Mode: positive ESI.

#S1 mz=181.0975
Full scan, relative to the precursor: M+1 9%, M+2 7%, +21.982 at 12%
[181.098, 100] <C9H13N2O2+ (precursor)>
[167.044, 2]
[165.054, 7]
[165.041, 1]
[164.071, 1] <C9H10NO2+ (loss of NH3)>
[163.087, 2] <C9H11N2O+ (loss of H2O)>
[154.073, 4]
[150.055, 15] <C8H8NO2+ (loss of CH5N)>
[147.044, 3]
[139.086, 2] <C7H11N2O+ (loss of C2H2O)>
[138.066, 1]
[137.107, 4] <C8H13N2+ (loss of CO2)>
[137.046, 1]
[136.076, 19] <C8H10NO+ (loss of CH3NO)>
[135.091, 1] <C8H11N2+ (loss of CH2O2)>
[135.068, 3] <C8H9NO+•>
[135.045, 1] <C8H7O2+ (loss of CH6N2)>
[126.078, 2]
[125.071, 2] <C6H9N2O+ (loss of C3H4O)>
[123.045, 10] <C7H7O2+ (loss of C2H6N2)>
[122.060, 2] <C7H8NO+ (loss of C2H5NO)>
[119.049, 6] <C8H7O+ (loss of CH6N2O)>
[112.087, 2]
[111.969, 2]
[111.044, 1] <C6H7O2+ (loss of C3H6N2)>
[107.086, 1] <C8H11+ (loss of CH2N2O2)>
[95.061, 5] <C5H7N2+ (loss of C4H6O2)>
[95.050, 3] <C6H7O+ (loss of C3H6N2O)>
[94.066, 3] <C6H8N+ (loss of C3H5NO2)>
[93.070, 1] <C7H9+ (loss of C2H4N2O2)>
[91.055, 6] <C7H7+ (loss of C2H6N2O2)>
[84.081, 2] <C5H10N+ (loss of C4H3NO2)>
[81.070, 1] <C6H9+ (loss of C3H4N2O2)>
[79.055, 1] <C6H7+ (loss of C3H6N2O2)>
[70.066, 1] <C4H8N+ (loss of C5H5NO2)>
[67.055, 1] <C5H7+ (loss of C4H6N2O2)>
Identity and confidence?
The ion is C9H13N2O2+. Observed at 1.7 min. Energy setting: 40.

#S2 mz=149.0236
[149.023, 100] <C8H5O3+ (precursor)>
[126.055, 7]
[122.060, 9]
[122.032, 2]
[121.102, 4]
[121.040, 12]
[121.029, 43] <C7H5O2+ (loss of CO)>
[111.044, 8]
[109.053, 4]
[108.045, 2]
[107.086, 3]
[107.061, 3]
[107.049, 2]
[106.066, 4]
[105.070, 2]
[98.037, 2]
[94.066, 11]
[93.070, 7]
[93.034, 9] <C6H5O+ (loss of C2O2)>
[81.071, 2]
[80.050, 2]
[79.055, 5]
[67.055, 5]
[65.039, 32] <C5H5+ (loss of C3O3)>
[60.081, 2]
[56.966, 2]
[56.050, 3]
[55.055, 2]
[53.039, 2]
Annotation?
The ion is C8H5O3+. Observed at 1.7 min. Energy setting: 40.

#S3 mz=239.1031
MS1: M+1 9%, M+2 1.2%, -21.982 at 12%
[239.102, 22] <C11H15N2O4+ (precursor)>
[193.097, 31] <C10H13N2O2+ (loss of CH2O2)>
[182.082, 50] <C9H12NO3+ (loss of C2H3NO)>
[165.054, 35] <C9H9O3+ (loss of C2H6N2O)>
[147.044, 8] <C9H7O2+ (loss of C2H8N2O2)>
[140.034, 38] <C6H6NO3+ (loss of C5H9NO)>
[136.076, 100] <C8H10NO+ (loss of C3H5NO3)>
[133.086, 9]
[123.044, 20] <C7H7O2+ (loss of C4H8N2O2)>
[119.049, 15] <C8H7O+ (loss of C3H8N2O3)>
[112.040, 12]
[91.055, 9] <C7H7+ (loss of C4H8N2O4)>
[89.060, 23]
[84.081, 12] <C5H10N+ (loss of C6H5NO4)>
[70.066, 7] <C4H8N+ (loss of C7H7NO4)>
[55.055, 5]
Best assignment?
Level 3: C11H14N2O4 | [M+H]+ | Gly-Tyr or isomer | NCC(O)=NC(Cc1ccc(O)cc1)C(=O)O. Belongs to Carboxylic acids and derivatives. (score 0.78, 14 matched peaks). Observed at 1.7 min. Energy setting: 40.

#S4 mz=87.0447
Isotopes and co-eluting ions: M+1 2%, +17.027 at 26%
[87.045, 100] <C4H7O2+ (precursor)>
[71.086, 5]
[70.074, 4]
[70.066, 7]
[69.071, 19]
[69.034, 14] <C4H5O+ (loss of H2O)>
[59.050, 82] <C3H7O+ (loss of CO)>
[56.966, 6]
What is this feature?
The ion is C4H7O2+. Observed at 1.8 min. Energy setting: 40.
Chance of each structure for C4H6O2 [M+H]+: CC(=O)C(C)=O (0.14); 2-methoxycyclopropan-1-one, COC1CC1=O (0.07); 3,3-dimethyloxiran-2-one, CC1(C)OC1=O (0.07); 3-methoxyprop-1-yn-1-ol, COCC#CO (0.06); 2-ethoxyethynol, CCOC#CO (0.04); none of these (0.62)

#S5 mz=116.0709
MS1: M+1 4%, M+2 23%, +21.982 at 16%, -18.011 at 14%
[116.071, 20] <C5H10NO2+ (precursor)>
[88.048, 16]
[87.045, 4] <C4H7O2+ (loss of CH3N)>
[70.066, 100] <C4H8N+ (loss of CH2O2)>
[60.053, 10]
[59.050, 8] <C3H7O+ (loss of C2H3NO)>
Which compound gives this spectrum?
The ion is C5H10NO2+. Class: Carboxylic acids and derivatives. May be an in-source fragment. Observed at 1.8 min. Energy setting: 40.

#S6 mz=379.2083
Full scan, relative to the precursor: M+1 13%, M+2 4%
[379.206, 10] <C16H31N2O8+ (precursor)>
[361.197, 26] <C16H29N2O7+ (loss of H2O)>
[343.187, 54] <C16H27N2O6+ (loss of 2 H2O)>
[325.176, 18] <C16H25N2O5+ (loss of 3 H2O)>
[296.169, 5]
[295.166, 100] <C15H23N2O4+ (loss of CH8O4)>
[249.161, 9] <C14H21N2O2+ (loss of C2H10O6)>
[217.154, 14]
[216.123, 31] <C10H18NO4+ (loss of C6H13NO4)>
[198.113, 20] <C10H16NO3+ (loss of C6H15NO5)>
[196.097, 13] <C10H14NO3+ (loss of C6H17NO5)>
[182.118, 12] <C10H16NO2+ (loss of C6H15NO6)>
[180.102, 12] <C10H14NO2+ (loss of C6H17NO6)>
[154.086, 9] <C8H12NO2+>
[150.092, 60] <C9H12NO+>
[116.071, 4] <C5H10NO2+>
[114.092, 7] <C6H12NO+>
[112.039, 4] <C5H6NO2+>
[110.072, 4]
[105.070, 6] <C8H9+>
[97.029, 6] <C5H5O2+>
[96.045, 6] <C5H6NO+>
[86.097, 10] <C5H12N+>
[85.029, 7] <C4H5O2+>
[84.081, 21] <C5H10N+>
[84.045, 6] <C4H6NO+>
[81.034, 6] <C5H5O+>
[72.081, 53] <C4H10N+>
[70.066, 13] <C4H8N+>
[69.034, 7] <C4H5O+>
[55.055, 7] <C4H7+>
Annotation?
Likely formula C16H30N2O8 ([M+H]+, ion C16H31N2O8+). Class: Carboxylic acids and derivatives. Observed at 1.8 min. Energy setting: 40.
Chance of each structure for C16H30N2O8 [M+H]+: CC(C)C(NC(=O)C(NCC(=O)C(O)C(O)C(O)CO)C(C)C)C(=O)O (in silico) (0.12); CC(C)C(NC(=O)C(NCC1(O)OC(CO)C(O)C1O)C(C)C)C(=O)O (in silico) (0.04); none of these (0.84)

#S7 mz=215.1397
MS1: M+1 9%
[215.139, 11] <C10H19N2O3+ (precursor)>
[116.071, 100] <C5H10NO2+ from *N1CCCC1C(=O)O>
[86.097, 5] <C5H12N+ (loss of C5H7NO3)>
[72.081, 68] <C4H10N+ valine immonium>
[70.066, 33] <C4H8N+ pyrrolinium (proline/pyrrolidine immonium)>
[55.055, 8] <C4H7+ (loss of C6H12N2O3)>
What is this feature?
[M+H]+ of Valylproline (C10H18N2O3); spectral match. CC(C)C(N)C(=O)N1CCCC1C(=O)O. Belongs to Organic acids and derivatives > Carboxylic acids and derivatives. Observed at 1.8 min. Energy setting: 40.

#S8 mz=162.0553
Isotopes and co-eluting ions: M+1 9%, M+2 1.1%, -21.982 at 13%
[162.055, 100] <C9H8NO2+ (precursor)>
[144.081, 1]
[144.045, 12] <C9H6NO+ (loss of H2O)>
[135.044, 4] <C8H7O2+ (loss of HCN)>
[134.060, 22] <C8H8NO+ (loss of CO)>
[133.029, 4] <C8H5O2+ (loss of CH3N)>
[116.071, 6]
[116.050, 13] <C8H6N+ (loss of CH2O2)>
[107.049, 3] <C7H7O+ (loss of C2HNO)>
[106.066, 5] <C7H8N+ (loss of C2O2)>
[105.034, 1] <C7H5O+ (loss of C2H3NO)>
[103.039, 1]
[95.050, 3] <C6H7O+ (loss of C3HNO)>
[91.055, 2] <C7H7+ (loss of C2HNO2)>
[89.060, 1]
[89.039, 2] <C7H5+ (loss of C2H3NO2)>
[84.081, 2]
[79.055, 3] <C6H7+ (loss of C3HNO2)>
[73.029, 15] <C3H5O2+ (loss of C6H3N)>
[70.066, 3]
[68.099, 1]
[57.071, 2]
[56.966, 2]
[56.050, 1]
[53.039, 1] <C4H5+ (loss of C5H3NO2)>
What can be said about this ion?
The ion is C9H8NO2+. Observed at 1.8 min. Energy setting: 40.

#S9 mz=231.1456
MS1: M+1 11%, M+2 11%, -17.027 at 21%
[231.146, 26] <C9H19N4O3+ (precursor)>
[214.145, 5]
[189.123, 4] <C8H17N2O3+ (loss of CH2N2)>
[126.091, 4] <C7H12NO+ (loss of C2H7N3O2)>
[123.080, 10]
[118.087, 6] <C5H12NO2+ (loss of C4H7N3O)>
[114.066, 100] <C4H8N3O+ (loss of C5H11NO2)>
[86.097, 10] <C5H12N+ (loss of C4H7N3O3)>
[84.081, 12] <C5H10N+ (loss of C4H9N3O3)>
[72.082, 9] <C4H10N+ (loss of C5H9N3O3)>
[70.066, 5] <C4H8N+ (loss of C5H11N3O3)>
What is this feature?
Likely formula C9H18N4O3 ([M+H]+, ion C9H19N4O3+). Class: Carboxylic acids and derivatives. Observed at 1.9 min. Energy setting: 40.
Chance of each structure for C9H18N4O3 [M+H]+: CC(C)C(NC(=O)CN(C)C(=N)N)C(=O)O (0.30); CC(NC(=N)N)C(=O)NC(C(=O)O)C(C)C (in silico) (0.07); none of these (0.63)

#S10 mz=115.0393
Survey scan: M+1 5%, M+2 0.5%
[115.039, 32] <C5H7O3+ (precursor)>
[87.045, 100] <C4H7O2+ (loss of CO)>
[70.066, 13]
[69.034, 5] <C4H5O+ (loss of CH2O2)>
[59.050, 85] <C3H7O+ (loss of C2O2)>
Annotation?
Formula only (level 4): ion C5H7O3+; adduct uncertain. Observed at 1.9 min. Energy setting: 40.

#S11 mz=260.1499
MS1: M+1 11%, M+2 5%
[260.149, 54] <C12H22NO5+ (precursor)>
[242.138, 53]
[232.155, 14] <C11H22NO4+ (loss of CO)>
[225.039, 8]
[214.144, 91] <C11H20NO3+ (loss of CH2O2)>
[196.134, 14] <C11H18NO2+ (loss of CH2O2 + H2O)>
[179.034, 5]
[171.113, 4]
[157.134, 12]
[156.102, 6] <C8H14NO2+ (loss of C4H8O3)>
[147.113, 6]
[145.073, 38]
[144.102, 5] <C7H14NO2+ (loss of C5H8O3)>
[140.107, 11] <C8H14NO+ (loss of C4H8O4)>
[140.071, 4] <C7H10NO2+ (loss of C5H12O3)>
[132.102, 6] <C6H14NO2+ (loss of C6H8O3)>
[130.087, 6] <C6H12NO2+ (loss of C6H10O3)>
[129.102, 5]
[128.107, 10] <C7H14NO+ (loss of C5H8O4)>
[128.071, 5] <C6H10NO2+ (loss of C6H12O3)>
[99.045, 4] <C5H7O2+ (loss of C7H15NO3)>
[98.097, 16] <C6H12N+ (loss of C6H10O5)>
[88.040, 18] <C3H6NO2+ (loss of C9H16O3)>
[87.032, 41]
[86.097, 100] <C5H12N+ (loss of C7H10O5)>
[85.029, 7] <C4H5O2+ (loss of C8H17NO3)>
[84.081, 21] <C5H10N+ (loss of C7H12O5)>
[84.045, 11] <C4H6NO+ (loss of C8H16O4)>
[83.050, 4] <C5H7O+ (loss of C7H15NO4)>
[70.066, 8] <C4H8N+ (loss of C8H14O5)>
[69.071, 16] <C5H9+ (loss of C7H13NO5)>
[57.034, 5] <C3H5O+>
[56.050, 4] <C3H6N+>
Annotation?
The ion is C12H22NO5+. Class: Carboxylic acids and derivatives. Observed at 1.9 min. Energy setting: 40.

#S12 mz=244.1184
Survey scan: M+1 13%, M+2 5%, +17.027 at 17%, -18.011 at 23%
[244.118, 100] <C11H18NO5+ (precursor)>
[226.107, 27] <C11H16NO4+ (loss of H2O)>
[226.044, 4]
[208.097, 62] <C11H14NO3+ (loss of 2 H2O)>
[196.097, 11] <C10H14NO3+ (loss of CH4O2)>
[187.144, 9]
[178.086, 4]
[175.119, 5]
[164.071, 11] <C9H10NO2+ (loss of C2H8O3)>
[152.107, 3] <C9H14NO+ (loss of C2H4O4)>
[152.071, 4] <C8H10NO2+ (loss of C3H8O3)>
[147.113, 4]
[140.071, 7] <C7H10NO2+ (loss of C4H8O3)>
[136.076, 8] <C8H10NO+ (loss of C3H8O4)>
[130.086, 5] <C6H12NO2+ (loss of C5H6O3)>
[129.102, 6]
[127.039, 4] <C6H7O3+ (loss of C5H11NO2)>
[124.076, 8] <C7H10NO+ (loss of C4H8O4)>
[116.071, 6] <C5H10NO2+ (loss of C6H8O3)>
[112.076, 42] <C6H10NO+ (loss of C5H8O4)>
[110.060, 4] <C6H8NO+ (loss of C5H10O4)>
[109.029, 7] <C6H5O2+ (loss of C5H13NO3)>
[100.076, 50] <C5H10NO+ (loss of C6H8O4)>
[99.045, 4] <C5H7O2+ (loss of C6H11NO3)>
[97.029, 28] <C5H5O2+ (loss of C6H13NO3)>
[86.097, 23] <C5H12N+ (loss of C6H6O5)>
[84.081, 39] <C5H10N+ (loss of C6H8O5)>
[84.045, 6] <C4H6NO+ (loss of C7H12O4)>
[82.066, 4] <C5H8N+ (loss of C6H10O5)>
[81.034, 4] <C5H5O+ (loss of C6H13NO4)>
[74.061, 5] <C3H8NO+ (loss of C8H10O4)>
[72.081, 10] <C4H10N+ (loss of C7H8O5)>
[70.066, 29] <C4H8N+ (loss of C7H10O5)>
[69.034, 3] <C4H5O+ (loss of C7H13NO4)>
[56.050, 6] <C3H6N+ (loss of C8H12O5)>
[55.055, 4] <C4H7+ (loss of C7H11NO5)>
What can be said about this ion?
The ion is C11H18NO5+. Observed at 1.9 min. Energy setting: 40.
Chance of each structure for C11H19NO6 [M+H-H2O]+: O=C1CCCCN1CC1(O)OC(CO)C(O)C1O (in silico) (0.09); O=C1CCCCN1CC1(O)OCC(O)C(O)C1O (in silico) (0.04); none of these (0.87)

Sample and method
Source: Mus musculus
MS platform: ABI Sciex 5600 TripleTOF
Preparation in this study: Feces thawed on ice, homogenized in methanol/water (80:20), centrifuged, filtered; reversed-phase UPLC BEH C18 with ABI Sciex 5600 TripleTOF.
Treatment: ovariectomy plus saline injection
Material: Feces
Sample: sample source: feces; chromatography: Reversed phase; ACQUITY UPLC BEH C18 (100 x 2.1mm,1.7um)
Dataset: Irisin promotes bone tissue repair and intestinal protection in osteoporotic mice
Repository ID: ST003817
